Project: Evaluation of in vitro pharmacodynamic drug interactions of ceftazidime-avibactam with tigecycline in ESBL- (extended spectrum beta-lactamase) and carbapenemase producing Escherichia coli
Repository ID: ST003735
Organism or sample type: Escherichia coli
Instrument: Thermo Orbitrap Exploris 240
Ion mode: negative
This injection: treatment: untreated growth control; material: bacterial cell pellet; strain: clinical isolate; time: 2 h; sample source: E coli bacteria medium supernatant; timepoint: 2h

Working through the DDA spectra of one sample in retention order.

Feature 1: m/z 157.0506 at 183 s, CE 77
**dominant [> 50 %]** 157.0514 [precursor]	59.0139 [C2H3O2- (C5H6O2 lost)]
**intermediate [15–50 %]** 130.0409	113.0611 [C6H9O2- (CO2 lost)]
**minor [≤ 15 %]** 85.0280
Call: Likely formula C7H10O4 ([M-H]-, ion C7H9O4-).
Possible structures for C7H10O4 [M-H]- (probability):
- hept-2-enedioic acid, O=C(O)C=CCCCC(=O)O 43%
- 4-acetyloxy-2-methylbut-3-enoic acid, CC(=O)OC=CC(C)C(=O)O 6%
- none of these 51%

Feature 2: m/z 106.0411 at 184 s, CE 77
**dominant [> 50 %]** 106.0413 [precursor]	41.0146
**minor [≤ 15 %]** 65.0147 [C3HN2- (C2H3N lost)]	64.0196 [C4H2N- (CH2N2 lost)]
Call: Likely formula C5H5N3 ([M-H]-, ion C5H4N3-).
Possible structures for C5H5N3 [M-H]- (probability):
- 5-ethynyl-1H-imidazol-2-amine, C#Cc1cnc(N)[nH]1 11%
- CC(CC#N)=NC#N (in silico) 4%
- none of these 85%

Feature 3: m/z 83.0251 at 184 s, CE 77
**dominant [> 50 %]** 83.0251 [precursor]
**intermediate [15–50 %]** 41.0146
**minor [≤ 15 %]** 79.9615	68.0016 [C2N2O-•]	41.9986 [CNO- (C2H3N lost)]	40.0068
Call: Likely formula C3H4N2O ([M-H]-, ion C3H3N2O-).
Possible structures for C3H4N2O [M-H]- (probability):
- N-cyanoacetamide, CC(=O)NC#N 43%
- none of these 57%

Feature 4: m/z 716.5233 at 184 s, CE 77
**dominant [> 50 %]** 281.2487 [C18H33O2-]
**intermediate [15–50 %]** 255.2329 [C16H31O2-]	78.9591 [O3P-]
**minor [≤ 15 %]** 253.2179 [C16H29O2-]	140.0123 [C2H7NO4P-]
Call: [M-H]- of PE 16:0_18:1, C39H76NO8P (rule-based lipid annotation).

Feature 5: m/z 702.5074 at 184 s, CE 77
**dominant [> 50 %]** 267.2330 [C17H31O2-]
**intermediate [15–50 %]** 255.2329 [C16H31O2-]	78.9592 [O3P-]
**minor [≤ 15 %]** 253.2176 [C16H29O2-]	140.0121 [C2H7NO4P-]
Call: phosphatidylethanolamine; PE 16:0_17:1; C38H74NO8P; [M-H]-.

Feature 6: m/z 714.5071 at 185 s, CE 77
**dominant [> 50 %]** 253.2174 [C16H29O2-]
**intermediate [15–50 %]** 281.2481 [C18H33O2-]	78.9593 [O3P-]
**minor [≤ 15 %]** 677.7902	648.5913	267.2333 [C17H31O2-]	140.0124 [C2H7NO4P-]
Call: phosphatidylethanolamine; PE 16:1_18:1; C39H74NO8P; [M-H]-.

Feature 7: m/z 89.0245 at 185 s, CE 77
**dominant [> 50 %]** 89.0245 [precursor]	43.0191 [C2H3O- (CH2O2 lost)]
**intermediate [15–50 %]** 54.9187	42.0205	41.0033 [C2HO- (CH4O2 lost)]
Call: The ion is C3H5O3-.

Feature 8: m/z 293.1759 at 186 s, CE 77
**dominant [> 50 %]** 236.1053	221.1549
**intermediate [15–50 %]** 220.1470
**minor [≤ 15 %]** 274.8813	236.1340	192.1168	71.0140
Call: Unassigned.
